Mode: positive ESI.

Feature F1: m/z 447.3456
105.0692 41 C8H9+
107.0847 47 C8H11+
109.1010 35 C8H13+
111.0448 23
113.0580 26
119.0839 65
121.0997 44
123.1164 100 C9H15+
131.0846 46 C10H11+
133.1002 43
157.0997 23 C12H13+
165.0902 26 C10H13O2+
174.9693 23
175.1122 27
Assignment: The ion is C28H47O4+. It comes off at 14.1 min.

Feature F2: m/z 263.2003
105.0694 10 C8H9+
107.0848 7 C8H11+
108.0567 5
109.0642 100 C7H9O+
109.1012 4 C8H13+
119.0857 6 C9H11+
121.1001 3
123.0799 23 C8H11O+
135.0792 10 C9H11O+
137.0587 15 C8H9O2+
151.0750 42 C9H11O2+
Assignment: The ion is C17H27O2+. It comes off at 13.8 min.

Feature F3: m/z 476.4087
105.0693 61 C8H9+
107.0853 68 C8H11+
109.1007 47 C8H13+
119.0851 86 C9H11+
121.1008 100
123.1171 49 C9H15+
133.1012 22
135.1158 68 C10H15+
145.0978 22
147.1160 47 C11H15+
149.1312 33 C11H17+
175.1474 22 C13H19+
177.1640 35
203.1789 54 C15H23+
Assignment: Ion C30H54NO3+, likely [M+NH4]+ of C30H50O3; structure open. It comes off at 14.4 min.

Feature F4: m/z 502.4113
105.0683 8
107.0851 9 C8H11+
109.1018 4
121.0645 6 C8H9O+
121.0996 9
125.0962 5 C8H13O+
131.0702 5 C6H11O3+
133.1014 9
135.1143 4
144.1012 14 C7H14NO2+
149.0963 9 C10H13O+
236.1484 100 C10H22NO5+
304.1417 6
502.4077 11 precursor
Assignment: Level 3: LDGTS 18:0 | C28H55NO6 | [M+H]+. It comes off at 14.0 min.

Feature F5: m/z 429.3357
105.0698 100 C8H9+
107.0847 52 C8H11+
109.1010 54 C8H13+
119.0841 73 C9H11+
121.0994 47
131.0859 36
133.1006 91
143.0810 47
145.1010 42 C11H13+
158.0718 31 C11H10O+•
159.1164 46 C12H15+
161.1307 32
175.1442 39
249.1633 33
Assignment: The ion is C28H45O3+. It comes off at 14.1 min.

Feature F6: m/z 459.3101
107.0850 100 C8H11+
109.1015 27 C8H13+
119.0840 29 C9H11+
121.1000 65
123.1164 34 C9H15+
131.0862 15
133.1004 18
135.1162 26 C10H15+
145.1009 29 C11H13+
147.1164 33 C11H15+
149.1317 55 C11H17+
165.0907 22 C10H13O2+
185.1292 20
205.1237 15
Assignment: The ion is C28H43O5+. It comes off at 14.3 min.

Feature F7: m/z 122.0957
102.0440 10
105.0653 4
106.0643 100 C7H8N+ loss of CH4
107.0739 12
118.0637 3
120.0799 18
Assignment: Ion C8H12N+, likely [M+H]+ of C8H11N; structure open. Class: Pyridines and derivatives. It comes off at 14.3 min.
Candidates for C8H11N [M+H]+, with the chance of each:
  2,4,6-Trimethylpyridine, Cc1cc(C)nc(C)c1 (12%)
  2,4,5-trimethylpyridine, Cc1cc(C)c(C)cn1 (3%)
  2,3,6-trimethylpyridine, Cc1ccc(C)c(C)n1 (3%)
  2,3,4-trimethylpyridine, Cc1ccnc(C)c1C (3%)
  2,3,5-Trimethylpyridine, Cc1cnc(C)c(C)c1 (3%)
  none of these (76%)

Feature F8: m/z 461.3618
105.0706 64
107.0850 100 C8H11+
109.1007 100 C8H13+
119.0844 45 C9H11+
121.0880 38
122.1035 43
123.1160 70 C9H15+
131.0860 38
137.0587 56 C8H9O2+
143.0851 38 C11H11+
145.1003 58 C11H13+
149.0575 38
149.0967 56
149.1311 47 C11H17+
Assignment: The ion is C29H49O4+. It comes off at 14.4 min.

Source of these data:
Source: Oldenlandia diffusa
Acquired on: 6545 Q-TOF LC/MS
Preparation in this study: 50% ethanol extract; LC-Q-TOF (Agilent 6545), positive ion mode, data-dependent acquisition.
Extract: 50% ethanol
Material: herbal medicine (traditional Chinese medicine) extract
Project: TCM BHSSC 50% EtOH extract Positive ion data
